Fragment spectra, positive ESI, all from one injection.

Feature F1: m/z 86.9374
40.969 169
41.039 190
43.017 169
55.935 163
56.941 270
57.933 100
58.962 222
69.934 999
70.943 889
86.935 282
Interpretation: No annotation.

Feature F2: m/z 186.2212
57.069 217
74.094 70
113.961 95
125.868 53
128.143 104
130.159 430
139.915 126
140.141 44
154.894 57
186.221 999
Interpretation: Composition C12H28N+; not identified further. Class: Organonitrogen compounds.
Annotated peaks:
57.069 C4H9+
128.143 C8H18N+ (C4H10 lost)
130.159 C8H20N+ (C4H8 lost)
186.221 precursor

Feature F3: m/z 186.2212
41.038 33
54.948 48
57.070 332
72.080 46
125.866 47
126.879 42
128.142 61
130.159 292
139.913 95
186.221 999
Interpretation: Composition C12H28N+; not identified further. Class: Organonitrogen compounds.
Annotated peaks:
41.038 C3H5+
57.070 C4H9+
130.159 C8H20N+ (C4H8 lost)
186.221 precursor

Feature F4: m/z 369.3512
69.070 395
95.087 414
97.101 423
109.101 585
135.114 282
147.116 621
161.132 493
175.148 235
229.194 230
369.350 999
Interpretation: Composition C27H45+; not identified further. Class: Steroids and steroid derivatives.
Annotated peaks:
69.070 C5H9+
97.101 C7H13+
109.101 C8H13+
147.116 C11H15+
161.132 C12H17+
175.148 C13H19+
229.194 C17H25+
369.350 precursor
Chance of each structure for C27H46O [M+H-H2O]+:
Cholesterol, CC(C)CCCC(C)C1CCC2C3CC=C4CC(O)CCC4(C)C3CCC12C (0.22)
5alpha-cholest-7-en-3beta-ol, CC(C)CCCC(C)C1CCC2C3=CCC4CC(O)CCC4(C)C3CCC21C (0.10)
CC(C)CCCC(C)C1CCC2C3CC(O)C4=CCCCC4(C)C3CCC12C (0.05)
CC(C)CCCC(C)C1CCC2C3C(CCC12C)C1(C)CCC(O)CC12CC32 (0.04)
other (0.59)

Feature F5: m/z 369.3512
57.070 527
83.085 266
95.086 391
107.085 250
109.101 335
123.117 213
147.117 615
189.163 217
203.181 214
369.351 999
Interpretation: Composition C27H45+; not identified further. Class: Steroids and steroid derivatives.
Annotated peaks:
57.070 C4H9+
83.085 C6H11+
95.086 C7H11+
107.085 C8H11+
109.101 C8H13+
123.117 C9H15+
147.117 C11H15+
189.163 C14H21+
369.351 precursor

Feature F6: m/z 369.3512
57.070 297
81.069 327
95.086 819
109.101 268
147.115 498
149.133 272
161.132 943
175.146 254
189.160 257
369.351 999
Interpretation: Composition C27H45+; not identified further. Class: Steroids and steroid derivatives.
Annotated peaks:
57.070 C4H9+
81.069 C6H9+
95.086 C7H11+
109.101 C8H13+
147.115 C11H15+
149.133 C11H17+
161.132 C12H17+
369.351 precursor
Chance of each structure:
Cholestan-3-One, CC(C)CCCC(C)C1CCC2C3CCC4CC(=O)CCC4(C)C3CCC12C as [M+H-H2O]+ (0.18)
5-beta-cholestan-3-beta,6-beta-diol, CC(C)CCCC(C)C1CCC2C3CC(O)C4CC(O)CCC4(C)C3CCC12C as [M+H-2H2O]+ (0.07)
5beta-cholestane-3alpha,7alpha-diol, CC(C)CCCC(C)C1CCC2C3C(O)CC4CC(O)CCC4(C)C3CCC12C as [M+H-2H2O]+ (0.06)
5alpha-Hydroxycholesterol, CC(C)CCCC(C)C1CCC2C3CCC4(O)CC(O)CCC4(C)C3CCC12C as [M+H-2H2O]+ (0.06)
CC(C)CCCC(C)C1CCC2C3CCC4CC(O)CC(O)C4(C)C3CCC12C as [M+H-2H2O]+ (0.05)
other (0.58)

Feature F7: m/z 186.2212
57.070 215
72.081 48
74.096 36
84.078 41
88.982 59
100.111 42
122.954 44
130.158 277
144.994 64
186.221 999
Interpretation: Composition C12H28N+; not identified further. Class: Organonitrogen compounds.
Annotated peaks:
57.070 C4H9+
72.081 C4H10N+
74.096 C4H12N+
100.111 C6H14N+ (C6H14 lost)
130.158 C8H20N+ (C4H8 lost)
186.221 precursor

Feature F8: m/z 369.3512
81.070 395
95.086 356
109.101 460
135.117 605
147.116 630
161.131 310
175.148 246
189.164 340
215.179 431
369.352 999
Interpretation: Composition C27H45+; not identified further.
Annotated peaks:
81.070 C6H9+
95.086 C7H11+
109.101 C8H13+
135.117 C10H15+
147.116 C11H15+
175.148 C13H19+
189.164 C14H21+
215.179 C16H23+
369.352 precursor

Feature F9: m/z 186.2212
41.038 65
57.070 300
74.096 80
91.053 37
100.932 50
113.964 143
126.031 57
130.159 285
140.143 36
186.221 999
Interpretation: Composition C12H28N+; not identified further. Class: Organonitrogen compounds.
Annotated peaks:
41.038 C3H5+
57.070 C4H9+
74.096 C4H12N+
130.159 C8H20N+ (C4H8 lost)
186.221 precursor

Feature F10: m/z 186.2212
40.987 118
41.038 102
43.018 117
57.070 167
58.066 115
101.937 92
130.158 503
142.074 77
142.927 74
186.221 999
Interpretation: Composition C12H28N+; not identified further.
Annotated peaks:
41.038 C3H5+
57.070 C4H9+
58.066 C3H8N+
130.158 C8H20N+ (C4H8 lost)
186.221 precursor

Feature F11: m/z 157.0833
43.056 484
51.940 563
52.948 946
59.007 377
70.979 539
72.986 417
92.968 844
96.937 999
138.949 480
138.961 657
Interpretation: Not annotated.

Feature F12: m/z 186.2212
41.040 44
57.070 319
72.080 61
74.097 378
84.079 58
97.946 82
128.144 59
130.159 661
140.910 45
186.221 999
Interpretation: Composition C12H28N+; not identified further.
Annotated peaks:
57.070 C4H9+
72.080 C4H10N+
74.097 C4H12N+
128.144 C8H18N+ (C4H10 lost)
130.159 C8H20N+ (C4H8 lost)
186.221 precursor

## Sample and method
Source: Homo sapiens
Acquired on: 6545 Q-TOF LC/MS
Title: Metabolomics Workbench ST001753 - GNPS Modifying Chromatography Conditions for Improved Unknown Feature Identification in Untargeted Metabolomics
